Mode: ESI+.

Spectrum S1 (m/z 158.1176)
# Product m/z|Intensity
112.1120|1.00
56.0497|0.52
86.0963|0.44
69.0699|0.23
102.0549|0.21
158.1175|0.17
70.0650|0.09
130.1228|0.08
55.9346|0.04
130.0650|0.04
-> Likely formula C8H15NO2 ([M+H]+, ion C8H16NO2+). Estimated probability 0.87. Elutes at 5.6 min.
Peak formulas, by exact mass: 158.1175: C8H16NO2+ precursor; 130.1228: C7H16NO+; 112.1120: C7H14N+; 102.0549: C4H8NO2+; 86.0963: C5H12N+; 70.0650: C4H8N+; 69.0699: C5H9+; 56.0497: C3H6N+
Ranked candidates for C8H15NO2 [M+H]+: 0.13 2-(ethenylamino)-4-methylpentanoic acid, C=CNC(CC(C)C)C(=O)O; 0.04 2-methyl-4-(2-methylpropyl)-1,3-oxazolidin-5-one, CC(C)CC1NC(C)OC1=O; 0.83 none of these

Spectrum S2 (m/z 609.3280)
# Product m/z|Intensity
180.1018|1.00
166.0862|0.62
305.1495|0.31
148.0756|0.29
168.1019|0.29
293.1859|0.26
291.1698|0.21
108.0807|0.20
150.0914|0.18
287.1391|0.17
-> The ion is C33H45N4O7+. Class: Tetrapyrroles and derivatives. Estimated probability 0.93. Elutes at 5.6 min.
Peak formulas, by exact mass: 305.1495: C16H21N2O4+; 293.1859: C16H25N2O3+; 291.1698: C16H23N2O3+; 287.1391: C16H19N2O3+; 180.1018: C10H14NO2+; 168.1019: C9H14NO2+; 166.0862: C9H12NO2+; 150.0914: C9H12NO+; 148.0756: C9H10NO+; 108.0807: C7H10N+

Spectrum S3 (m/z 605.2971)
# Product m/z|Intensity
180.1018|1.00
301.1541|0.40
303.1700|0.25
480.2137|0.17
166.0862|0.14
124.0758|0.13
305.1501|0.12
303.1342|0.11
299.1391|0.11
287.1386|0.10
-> Likely formula C33H40N4O7 ([M+H]+, ion C33H41N4O7+). Class: Tetrapyrroles and derivatives. Estimated probability 0.95. Elutes at 5.6 min.
Peak formulas, by exact mass: 480.2137: C26H30N3O6+; 305.1501: C16H21N2O4+; 303.1700: C17H23N2O3+; 303.1342: C16H19N2O4+; 301.1541: C17H21N2O3+; 299.1391: C17H19N2O3+; 287.1386: C16H19N2O3+; 180.1018: C10H14NO2+; 166.0862: C9H12NO2+; 124.0758: C7H10NO+

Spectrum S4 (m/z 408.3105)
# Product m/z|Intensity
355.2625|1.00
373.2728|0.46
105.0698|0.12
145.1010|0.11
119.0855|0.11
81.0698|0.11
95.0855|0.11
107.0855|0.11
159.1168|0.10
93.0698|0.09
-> The ion is C24H42NO4+. Class: Steroids and steroid derivatives. Estimated probability 1.00. Elutes at 5.6 min.
Peak formulas, by exact mass: 373.2728: C24H37O3+; 355.2625: C24H35O2+; 159.1168: C12H15+; 145.1010: C11H13+; 119.0855: C9H11+; 107.0855: C8H11+; 105.0698: C8H9+; 95.0855: C7H11+; 93.0698: C7H9+; 81.0698: C6H9+

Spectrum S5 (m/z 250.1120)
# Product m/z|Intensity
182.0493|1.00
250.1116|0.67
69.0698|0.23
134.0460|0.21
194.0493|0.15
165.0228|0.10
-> Likely formula C11H15N5S ([M+H]+, ion C11H16N5S+). Class: Imidazopyrimidines. Estimated probability 0.96. Elutes at 5.6 min.
Peak formulas, by exact mass: 250.1116: C11H16N5S+ precursor; 194.0493: C7H8N5S+; 182.0493: C6H8N5S+; 165.0228: C6H5N4S+; 134.0460: C5H4N5+; 69.0698: C5H9+
Ranked candidates for C11H15N5S [M+H]+: 0.34 N-(3-methylbut-2-enyl)-2-methylsulfanyl-7H-purin-6-amine, CSc1nc(NCC=C(C)C)c2[nH]cnc2n1; 0.66 none of these

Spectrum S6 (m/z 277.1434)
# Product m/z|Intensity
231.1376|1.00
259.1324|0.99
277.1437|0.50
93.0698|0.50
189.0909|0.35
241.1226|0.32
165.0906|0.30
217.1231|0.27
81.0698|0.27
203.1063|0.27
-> The ion is C16H21O4+. Estimated probability 0.99. Elutes at 5.6 min.
Peak formulas, by exact mass: 277.1437: C16H21O4+ precursor; 259.1324: C16H19O3+; 241.1226: C16H17O2+; 231.1376: C15H19O2+; 217.1231: C14H17O2+; 203.1063: C13H15O2+; 189.0909: C12H13O2+; 165.0906: C10H13O2+; 93.0698: C7H9+; 81.0698: C6H9+

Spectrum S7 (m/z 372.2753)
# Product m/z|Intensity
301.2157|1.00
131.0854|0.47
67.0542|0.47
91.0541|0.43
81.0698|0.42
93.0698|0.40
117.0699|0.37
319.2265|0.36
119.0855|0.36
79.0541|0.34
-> Level 2: dinoprost | C20H34O5 | [M+NH4]+ | CCCCCC(O)C=CC1C(O)CC(O)C1CC=CCCCC(=O)O. Belongs to Fatty Acyls. Elutes at 5.7 min.
Peak formulas, by exact mass: 319.2265: C20H31O3+; 301.2157: C20H29O2+; 131.0854: C10H11+; 119.0855: C9H11+; 117.0699: C9H9+; 93.0698: C7H9+; 91.0541: C7H7+; 81.0698: C6H9+; 79.0541: C6H7+; 67.0542: C5H7+

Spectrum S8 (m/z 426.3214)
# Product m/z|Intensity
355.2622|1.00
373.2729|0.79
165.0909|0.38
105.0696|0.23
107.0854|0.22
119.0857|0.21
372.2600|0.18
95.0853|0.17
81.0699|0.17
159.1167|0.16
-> C24H40O5, [M+NH4]+: cholic acid or an isomer (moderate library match). CC(CCC(=O)O)C1CCC2C3C(O)CC4CC(O)CCC4(C)C3CC(O)C12C. Compound class: Steroids and steroid derivatives. Elutes at 5.7 min.
Peak formulas, by exact mass: 373.2729: C24H37O3+; 355.2622: C24H35O2+; 159.1167: C12H15+; 119.0857: C9H11+; 107.0854: C8H11+; 105.0696: C8H9+; 95.0853: C7H11+; 81.0699: C6H9+

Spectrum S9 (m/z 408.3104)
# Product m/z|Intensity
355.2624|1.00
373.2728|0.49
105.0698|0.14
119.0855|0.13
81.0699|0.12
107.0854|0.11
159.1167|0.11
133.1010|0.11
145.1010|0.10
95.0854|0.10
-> The ion is C24H42NO4+. Class: Steroids and steroid derivatives. Estimated probability 1.00. Elutes at 5.7 min.
Peak formulas, by exact mass: 373.2728: C24H37O3+; 355.2624: C24H35O2+; 159.1167: C12H15+; 145.1010: C11H13+; 133.1010: C10H13+; 119.0855: C9H11+; 107.0854: C8H11+; 105.0698: C8H9+; 95.0854: C7H11+; 81.0699: C6H9+

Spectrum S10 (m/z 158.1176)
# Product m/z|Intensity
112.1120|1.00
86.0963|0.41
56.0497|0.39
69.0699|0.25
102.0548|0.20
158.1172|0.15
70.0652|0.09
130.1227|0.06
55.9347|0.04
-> Likely formula C8H15NO2 ([M+H]+, ion C8H16NO2+). Estimated probability 0.86. Elutes at 5.7 min.
Peak formulas, by exact mass: 158.1172: C8H16NO2+ precursor; 130.1227: C7H16NO+; 112.1120: C7H14N+; 102.0548: C4H8NO2+; 86.0963: C5H12N+; 70.0652: C4H8N+; 69.0699: C5H9+; 56.0497: C3H6N+
Ranked candidates for C8H15NO2 [M+H]+: 0.13 2-(ethenylamino)-4-methylpentanoic acid, C=CNC(CC(C)C)C(=O)O; 0.04 2-methyl-4-(2-methylpropyl)-1,3-oxazolidin-5-one, CC(C)CC1NC(C)OC1=O; 0.83 none of these

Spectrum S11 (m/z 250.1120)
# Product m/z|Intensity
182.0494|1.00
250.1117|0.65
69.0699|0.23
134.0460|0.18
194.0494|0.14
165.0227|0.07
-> Likely formula C11H15N5S ([M+H]+, ion C11H16N5S+). Class: Imidazopyrimidines. Estimated probability 0.96. Elutes at 5.7 min.
Peak formulas, by exact mass: 250.1117: C11H16N5S+ precursor; 194.0494: C7H8N5S+; 182.0494: C6H8N5S+; 165.0227: C6H5N4S+; 134.0460: C5H4N5+; 69.0699: C5H9+
Ranked candidates for C11H15N5S [M+H]+: 0.34 N-(3-methylbut-2-enyl)-2-methylsulfanyl-7H-purin-6-amine, CSc1nc(NCC=C(C)C)c2[nH]cnc2n1; 0.66 none of these

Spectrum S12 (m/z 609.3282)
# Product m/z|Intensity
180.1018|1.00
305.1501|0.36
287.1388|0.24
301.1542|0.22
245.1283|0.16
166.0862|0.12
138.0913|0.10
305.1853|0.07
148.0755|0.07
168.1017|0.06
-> Likely formula C33H44N4O7 ([M+H]+, ion C33H45N4O7+). Class: Tetrapyrroles and derivatives. Estimated probability 0.93. Elutes at 5.7 min.
Peak formulas, by exact mass: 305.1853: C17H25N2O3+; 305.1501: C16H21N2O4+; 301.1542: C17H21N2O3+; 287.1388: C16H19N2O3+; 245.1283: C14H17N2O2+; 180.1018: C10H14NO2+; 168.1017: C9H14NO2+; 166.0862: C9H12NO2+; 148.0755: C9H10NO+; 138.0913: C8H12NO+

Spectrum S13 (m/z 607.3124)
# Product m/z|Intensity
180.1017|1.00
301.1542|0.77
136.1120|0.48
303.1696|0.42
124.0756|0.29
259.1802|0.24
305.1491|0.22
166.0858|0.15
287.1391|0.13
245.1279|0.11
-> Likely formula C33H42N4O7 ([M+H]+, ion C33H43N4O7+). Class: Tetrapyrroles and derivatives. Estimated probability 0.96. Elutes at 5.7 min.
Peak formulas, by exact mass: 305.1491: C16H21N2O4+; 303.1696: C17H23N2O3+; 301.1542: C17H21N2O3+; 287.1391: C16H19N2O3+; 259.1802: C16H23N2O+; 245.1279: C14H17N2O2+; 180.1017: C10H14NO2+; 166.0858: C9H12NO2+; 136.1120: C9H14N+; 124.0756: C7H10NO+

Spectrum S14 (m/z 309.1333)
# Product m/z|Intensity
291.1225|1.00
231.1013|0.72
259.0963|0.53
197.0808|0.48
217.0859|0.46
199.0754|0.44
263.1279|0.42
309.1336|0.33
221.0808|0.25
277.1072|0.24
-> The ion is C16H21O6+. Class: Prenol lipids. Estimated probability 1.00. Elutes at 5.7 min.
Peak formulas, by exact mass: 309.1336: C16H21O6+ precursor; 291.1225: C16H19O5+; 277.1072: C15H17O5+; 263.1279: C15H19O4+; 259.0963: C15H15O4+; 231.1013: C14H15O3+; 221.0808: C12H13O4+; 217.0859: C13H13O3+; 199.0754: C13H11O2+; 197.0808: C10H13O4+

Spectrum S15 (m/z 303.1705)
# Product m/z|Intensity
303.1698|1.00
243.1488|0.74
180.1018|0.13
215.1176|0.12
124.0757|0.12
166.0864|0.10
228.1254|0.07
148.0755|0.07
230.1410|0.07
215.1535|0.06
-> The ion is C17H23N2O3+. May be an in-source fragment. Estimated probability 0.96. Elutes at 5.7 min.
Peak formulas, by exact mass: 303.1698: C17H23N2O3+ precursor; 243.1488: C15H19N2O+; 215.1535: C14H19N2+; 215.1176: C13H15N2O+; 180.1018: C10H14NO2+; 166.0864: C9H12NO2+; 148.0755: C9H10NO+; 124.0757: C7H10NO+

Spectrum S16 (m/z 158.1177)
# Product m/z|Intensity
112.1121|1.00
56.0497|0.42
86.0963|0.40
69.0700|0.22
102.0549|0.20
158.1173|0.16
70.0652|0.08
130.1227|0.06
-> Likely formula C8H15NO2 ([M+H]+, ion C8H16NO2+). Estimated probability 0.86. Elutes at 5.7 min.
Peak formulas, by exact mass: 158.1173: C8H16NO2+ precursor; 130.1227: C7H16NO+; 112.1121: C7H14N+; 102.0549: C4H8NO2+; 86.0963: C5H12N+; 70.0652: C4H8N+; 69.0700: C5H9+; 56.0497: C3H6N+
Ranked candidates for C8H15NO2 [M+H]+: 0.13 2-(ethenylamino)-4-methylpentanoic acid, C=CNC(CC(C)C)C(=O)O; 0.04 2-methyl-4-(2-methylpropyl)-1,3-oxazolidin-5-one, CC(C)CC1NC(C)OC1=O; 0.83 none of these

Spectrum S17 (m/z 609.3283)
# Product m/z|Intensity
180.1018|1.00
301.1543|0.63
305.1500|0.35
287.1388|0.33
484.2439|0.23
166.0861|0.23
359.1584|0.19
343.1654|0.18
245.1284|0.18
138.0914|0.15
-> Likely formula C33H44N4O7 ([M+H]+, ion C33H45N4O7+). Class: Tetrapyrroles and derivatives. Estimated probability 0.97. Elutes at 5.8 min.
Peak formulas, by exact mass: 484.2439: C26H34N3O6+; 359.1584: C19H23N2O5+; 343.1654: C19H23N2O4+; 305.1500: C16H21N2O4+; 301.1543: C17H21N2O3+; 287.1388: C16H19N2O3+; 245.1284: C14H17N2O2+; 180.1018: C10H14NO2+; 166.0861: C9H12NO2+; 138.0914: C8H12NO+

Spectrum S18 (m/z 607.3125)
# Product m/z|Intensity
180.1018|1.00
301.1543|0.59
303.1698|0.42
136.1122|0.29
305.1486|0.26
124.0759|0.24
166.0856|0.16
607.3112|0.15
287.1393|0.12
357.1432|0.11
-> Likely formula C33H42N4O7 ([M+H]+, ion C33H43N4O7+). Class: Tetrapyrroles and derivatives. Estimated probability 0.95. Elutes at 5.8 min.
Peak formulas, by exact mass: 607.3112: C33H43N4O7+ precursor; 357.1432: C19H21N2O5+; 305.1486: C16H21N2O4+; 303.1698: C17H23N2O3+; 301.1543: C17H21N2O3+; 287.1393: C16H19N2O3+; 180.1018: C10H14NO2+; 166.0856: C9H12NO2+; 136.1122: C9H14N+; 124.0759: C7H10NO+

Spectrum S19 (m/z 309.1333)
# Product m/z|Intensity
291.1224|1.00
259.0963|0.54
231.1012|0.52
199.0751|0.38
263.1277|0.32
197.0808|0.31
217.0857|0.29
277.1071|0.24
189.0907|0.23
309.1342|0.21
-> The ion is C16H21O6+. Class: Prenol lipids. Estimated probability 1.00. Elutes at 5.8 min.
Peak formulas, by exact mass: 309.1342: C16H21O6+ precursor; 291.1224: C16H19O5+; 277.1071: C15H17O5+; 263.1277: C15H19O4+; 259.0963: C15H15O4+; 231.1012: C14H15O3+; 217.0857: C13H13O3+; 199.0751: C13H11O2+; 197.0808: C10H13O4+; 189.0907: C12H13O2+

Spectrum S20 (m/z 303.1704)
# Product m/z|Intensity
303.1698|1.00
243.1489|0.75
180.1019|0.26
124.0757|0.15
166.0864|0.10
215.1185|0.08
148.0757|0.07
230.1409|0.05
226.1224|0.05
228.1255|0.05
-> The ion is C17H23N2O3+. May be an in-source fragment. Estimated probability 0.96. Elutes at 5.8 min.
Peak formulas, by exact mass: 303.1698: C17H23N2O3+ precursor; 243.1489: C15H19N2O+; 226.1224: C15H16NO+; 215.1185: C13H15N2O+; 180.1019: C10H14NO2+; 166.0864: C9H12NO2+; 148.0757: C9H10NO+; 124.0757: C7H10NO+

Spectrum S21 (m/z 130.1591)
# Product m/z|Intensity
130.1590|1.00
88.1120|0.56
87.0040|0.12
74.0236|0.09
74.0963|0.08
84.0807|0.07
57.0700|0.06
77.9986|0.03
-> The ion is C8H20N+. Class: Organonitrogen compounds. Estimated probability 1.00. Elutes at 5.8 min.
Peak formulas, by exact mass: 130.1590: C8H20N+ precursor; 88.1120: C5H14N+; 74.0963: C4H12N+; 57.0700: C4H9+

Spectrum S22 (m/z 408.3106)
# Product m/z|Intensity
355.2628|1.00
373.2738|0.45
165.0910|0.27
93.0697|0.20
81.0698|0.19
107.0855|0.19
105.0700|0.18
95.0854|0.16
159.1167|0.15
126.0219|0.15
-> The ion is C24H42NO4+. Class: Steroids and steroid derivatives. Estimated probability 1.00. Elutes at 5.8 min.
Peak formulas, by exact mass: 373.2738: C24H37O3+; 355.2628: C24H35O2+; 165.0910: C10H13O2+; 159.1167: C12H15+; 107.0855: C8H11+; 105.0700: C8H9+; 95.0854: C7H11+; 93.0697: C7H9+; 81.0698: C6H9+
Ranked candidates for C24H38O4 [M+NH4]+: 0.37 Apocholic acid, CC(CCC(=O)O)C1CCC2=C3CCC4CC(O)CCC4(C)C3CC(O)C21C; 0.07 7alpha-hydroxy-3-oxo-5beta-cholan-24-oate, CC(CCC(=O)O)C1CCC2C3C(O)CC4CC(=O)CCC4(C)C3CCC12C; 0.56 none of these

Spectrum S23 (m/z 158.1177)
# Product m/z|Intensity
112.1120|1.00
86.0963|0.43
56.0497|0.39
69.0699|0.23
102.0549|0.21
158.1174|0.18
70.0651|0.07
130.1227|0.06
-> Likely formula C8H15NO2 ([M+H]+, ion C8H16NO2+). Class: Carboxylic acids and derivatives. Estimated probability 0.87. Elutes at 5.8 min.
Peak formulas, by exact mass: 158.1174: C8H16NO2+ precursor; 130.1227: C7H16NO+; 112.1120: C7H14N+; 102.0549: C4H8NO2+; 86.0963: C5H12N+; 70.0651: C4H8N+; 69.0699: C5H9+; 56.0497: C3H6N+
Ranked candidates for C8H15NO2 [M+H]+: 0.13 2-(ethenylamino)-4-methylpentanoic acid, C=CNC(CC(C)C)C(=O)O; 0.04 2-methyl-4-(2-methylpropyl)-1,3-oxazolidin-5-one, CC(C)CC1NC(C)OC1=O; 0.83 none of these

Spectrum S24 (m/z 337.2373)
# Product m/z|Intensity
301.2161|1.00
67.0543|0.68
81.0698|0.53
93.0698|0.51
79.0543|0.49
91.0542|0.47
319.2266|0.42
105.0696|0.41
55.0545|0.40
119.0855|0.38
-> Likely formula C20H32O4 ([M+H]+, ion C20H33O4+). Estimated probability 0.73. Elutes at 5.8 min.
Peak formulas, by exact mass: 319.2266: C20H31O3+; 301.2161: C20H29O2+; 119.0855: C9H11+; 105.0696: C8H9+; 93.0698: C7H9+; 91.0542: C7H7+; 81.0698: C6H9+; 79.0543: C6H7+; 67.0543: C5H7+; 55.0545: C4H7+
Ranked candidates for C20H32O4 [M+H]+: 0.16 PGB1, CCCCCC(O)C=CC1=C(CCCCCCC(=O)O)C(=O)CC1; 0.84 none of these

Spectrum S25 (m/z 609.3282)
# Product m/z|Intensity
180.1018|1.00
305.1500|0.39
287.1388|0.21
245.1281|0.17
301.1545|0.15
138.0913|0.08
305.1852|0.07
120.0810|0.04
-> The ion is C33H45N4O7+. Class: Tetrapyrroles and derivatives. Estimated probability 0.99. Elutes at 5.8 min.
Peak formulas, by exact mass: 305.1852: C17H25N2O3+; 305.1500: C16H21N2O4+; 301.1545: C17H21N2O3+; 287.1388: C16H19N2O3+; 245.1281: C14H17N2O2+; 180.1018: C10H14NO2+; 138.0913: C8H12NO+; 120.0810: C8H10N+

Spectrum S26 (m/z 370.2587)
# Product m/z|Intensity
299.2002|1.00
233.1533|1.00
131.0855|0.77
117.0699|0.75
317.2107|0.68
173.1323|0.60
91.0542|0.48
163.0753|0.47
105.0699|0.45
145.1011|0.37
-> Prostaglandin E2, CCCCCC(O)C=CC1C(O)CC(=O)C1CC=CCCCC(=O)O or a close isomer (C20H32O5, [M+NH4]+). Class: Fatty Acyls. Estimated probability 0.90. Elutes at 5.8 min.
Peak formulas, by exact mass: 317.2107: C20H29O3+; 299.2002: C20H27O2+; 173.1323: C13H17+; 163.0753: C10H11O2+; 145.1011: C11H13+; 131.0855: C10H11+; 117.0699: C9H9+; 105.0699: C8H9+; 91.0542: C7H7+
Ranked candidates for C20H32O5 [M+NH4]+: 0.34 Prostaglandin E2, CCCCCC(O)C=CC1C(O)CC(=O)C1CC=CCCCC(=O)O; 0.06 PGI2, CCCCCC(O)C=CC1C(O)CC2OC(=CCCCC(=O)O)CC21; 0.06 CCCCCC=CCC(O)C=CC1C(=O)CC(O)C1CCCC(=O)O; 0.04 CCCCC(O)CC=CC1C(O)CC(=O)C1CC=CCCCC(=O)O; 0.03 CCCCCC(O)C=CC1C(O)CC2OCC(=CCCCC(=O)O)C21; 0.47 none of these

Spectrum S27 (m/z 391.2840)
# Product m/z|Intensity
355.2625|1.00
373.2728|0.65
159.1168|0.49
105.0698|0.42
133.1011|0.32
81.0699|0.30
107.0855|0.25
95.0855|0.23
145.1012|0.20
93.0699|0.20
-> The ion is C24H39O4+. Class: Steroids and steroid derivatives. Estimated probability 1.00. Elutes at 5.8 min.
Peak formulas, by exact mass: 373.2728: C24H37O3+; 355.2625: C24H35O2+; 159.1168: C12H15+; 145.1012: C11H13+; 133.1011: C10H13+; 107.0855: C8H11+; 105.0698: C8H9+; 95.0855: C7H11+; 93.0699: C7H9+; 81.0699: C6H9+

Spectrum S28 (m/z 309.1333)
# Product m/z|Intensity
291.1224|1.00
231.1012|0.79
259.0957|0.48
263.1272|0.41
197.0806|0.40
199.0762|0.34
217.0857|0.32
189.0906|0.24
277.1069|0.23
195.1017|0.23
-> Likely formula C16H20O6 ([M+H]+, ion C16H21O6+). Class: Prenol lipids. Estimated probability 0.93. Elutes at 5.8 min.
Peak formulas, by exact mass: 291.1224: C16H19O5+; 277.1069: C15H17O5+; 263.1272: C15H19O4+; 259.0957: C15H15O4+; 231.1012: C14H15O3+; 217.0857: C13H13O3+; 197.0806: C10H13O4+; 195.1017: C11H15O3+; 189.0906: C12H13O2+
Ranked candidates for C16H20O6 [M+H]+: 0.30 COC1=C(OC)C(=O)C(CCC2(C)CCC(=O)O2)=C(C)C1=O; 0.17 COC1=C(OC)C(=O)C(CC=C(C)CCC(=O)O)=C(C)C1=O; 0.09 COCC12C(=O)C(OC)=CC(=O)C1CC=C(C)C2CC(=O)O; 0.04 C=CCC1=C(C(C)(C)CC(=O)O)C(=O)C(OC)=C(OC)C1=O; 0.40 none of these

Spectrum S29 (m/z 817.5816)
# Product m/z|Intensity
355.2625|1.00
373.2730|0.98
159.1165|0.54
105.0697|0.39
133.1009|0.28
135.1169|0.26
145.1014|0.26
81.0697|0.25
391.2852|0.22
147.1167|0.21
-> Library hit: cholic acid; C24H40O5; [2M+H]+; C1CC2(C)C(CC1O)CC(O)C1C2CC(O)C2(C)C(C(C)CCC(=O)O)CCC12. Class: Lipids and lipid-like molecules > Steroids and steroid derivatives. Elutes at 5.8 min.
Peak formulas, by exact mass: 373.2730: C24H37O3+; 355.2625: C24H35O2+; 159.1165: C12H15+; 147.1167: C11H15+; 145.1014: C11H13+; 135.1169: C10H15+; 133.1009: C10H13+; 105.0697: C8H9+; 81.0697: C6H9+

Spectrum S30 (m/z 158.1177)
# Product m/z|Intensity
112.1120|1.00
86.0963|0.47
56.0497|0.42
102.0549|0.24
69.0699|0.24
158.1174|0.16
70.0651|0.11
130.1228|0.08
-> Likely formula C8H15NO2 ([M+H]+, ion C8H16NO2+). Estimated probability 0.87. Elutes at 5.9 min.
Peak formulas, by exact mass: 158.1174: C8H16NO2+ precursor; 130.1228: C7H16NO+; 112.1120: C7H14N+; 102.0549: C4H8NO2+; 86.0963: C5H12N+; 70.0651: C4H8N+; 69.0699: C5H9+; 56.0497: C3H6N+
Ranked candidates for C8H15NO2 [M+H]+: 0.13 2-(ethenylamino)-4-methylpentanoic acid, C=CNC(CC(C)C)C(=O)O; 0.04 2-methyl-4-(2-methylpropyl)-1,3-oxazolidin-5-one, CC(C)CC1NC(C)OC1=O; 0.83 none of these

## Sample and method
Organism: Mus musculus
MS platform: Q Exactive
Data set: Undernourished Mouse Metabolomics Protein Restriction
